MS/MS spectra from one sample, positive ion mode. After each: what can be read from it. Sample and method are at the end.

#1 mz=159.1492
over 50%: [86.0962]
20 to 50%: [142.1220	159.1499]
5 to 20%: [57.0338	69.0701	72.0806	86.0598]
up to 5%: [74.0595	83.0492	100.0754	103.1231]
[M+H]+ of C3:0 Cadaverine (C8H18N2O); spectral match. CCC(=O)NCCCCCN. Eluted at 15.4 min.

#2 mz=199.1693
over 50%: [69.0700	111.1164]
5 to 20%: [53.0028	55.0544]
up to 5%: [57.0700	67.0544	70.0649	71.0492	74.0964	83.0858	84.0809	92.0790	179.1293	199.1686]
Unknown. Eluted at 15.8 min.

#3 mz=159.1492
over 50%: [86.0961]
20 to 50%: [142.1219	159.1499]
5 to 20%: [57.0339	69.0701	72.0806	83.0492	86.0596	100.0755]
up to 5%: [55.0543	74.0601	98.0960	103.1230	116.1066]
Level 2: C3:0 Cadaverine | C8H18N2O | [M+H]+ | CCC(=O)NCCCCCN Alternative with the same formula: putrescine-C4:0 (CCCC(=O)NCCCCN). Eluted at 15.9 min.

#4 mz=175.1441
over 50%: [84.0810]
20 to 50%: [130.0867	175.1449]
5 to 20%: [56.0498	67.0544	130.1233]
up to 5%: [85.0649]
N6,N6-Dimethyllysine, C8H18N2O2, [M+H]+, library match (level 2). SMILES CN(C)CCCCC(N)C(=O)O Stereochemistry is not determined. Compound class: Organic acids and derivatives / Carboxylic acids and derivatives. Eluted at 15.9 min.

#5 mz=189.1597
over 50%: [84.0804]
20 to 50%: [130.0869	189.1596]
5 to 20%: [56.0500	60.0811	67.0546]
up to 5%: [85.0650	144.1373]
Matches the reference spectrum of Nepsilon,nepsilon,nepsilon-trimethyllysine. Formula C9H20N2O2, ion [M+H]+, structure C(=O)([O-])C(N)CCCC[N+](C)(C)C. (Organic acids and derivatives / Carboxylic acids and derivatives). Eluted at 16.4 min.

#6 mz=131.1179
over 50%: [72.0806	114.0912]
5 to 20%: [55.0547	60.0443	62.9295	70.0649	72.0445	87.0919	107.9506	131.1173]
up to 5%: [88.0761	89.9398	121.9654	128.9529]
[M+H]+, C6H14N2O, CC(=O)NCCCCN, N-acetylputrescine [level 2]. Compound class: Carboximidic acids and derivatives. Eluted at 16.5 min.

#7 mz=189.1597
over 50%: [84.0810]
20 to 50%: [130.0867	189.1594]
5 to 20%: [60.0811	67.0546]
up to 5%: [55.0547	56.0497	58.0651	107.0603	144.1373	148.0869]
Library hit: Nepsilon,nepsilon,nepsilon-trimethyllysine; C9H20N2O2; [M+H]+; C[N+](C)(C)CCCCC(N)C(=O)[O-]. (Organic acids and derivatives / Carboxylic acids and derivatives). Eluted at 16.9 min.

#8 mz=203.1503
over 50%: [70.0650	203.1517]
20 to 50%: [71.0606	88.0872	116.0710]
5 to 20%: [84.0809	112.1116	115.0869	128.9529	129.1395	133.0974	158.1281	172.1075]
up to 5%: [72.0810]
[M+H]+ of Symmetric dimethylarginine (C8H18N4O2); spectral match. CN=C(NC)NCCCC(N)C(=O)O The spectrum does not separate it from N,N-dimethylarginine (CN(C)C(=N)NCCCC(N)C(=O)O). Class: Organic acids and derivatives / Carboxylic acids and derivatives. Eluted at 17.0 min.

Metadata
Source: Homo sapiens
MS platform: Q Exactive
Study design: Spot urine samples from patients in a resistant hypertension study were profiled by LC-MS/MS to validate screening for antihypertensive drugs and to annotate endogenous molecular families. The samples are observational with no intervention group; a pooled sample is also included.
Run details: extract: chloroform/methanol/water (1:3:1); method: pHILIC, Q Exactive, positive mode MS/MS; material: urine; smoking: NonSmoker; clinical group: resistant hypertension patients
Dataset: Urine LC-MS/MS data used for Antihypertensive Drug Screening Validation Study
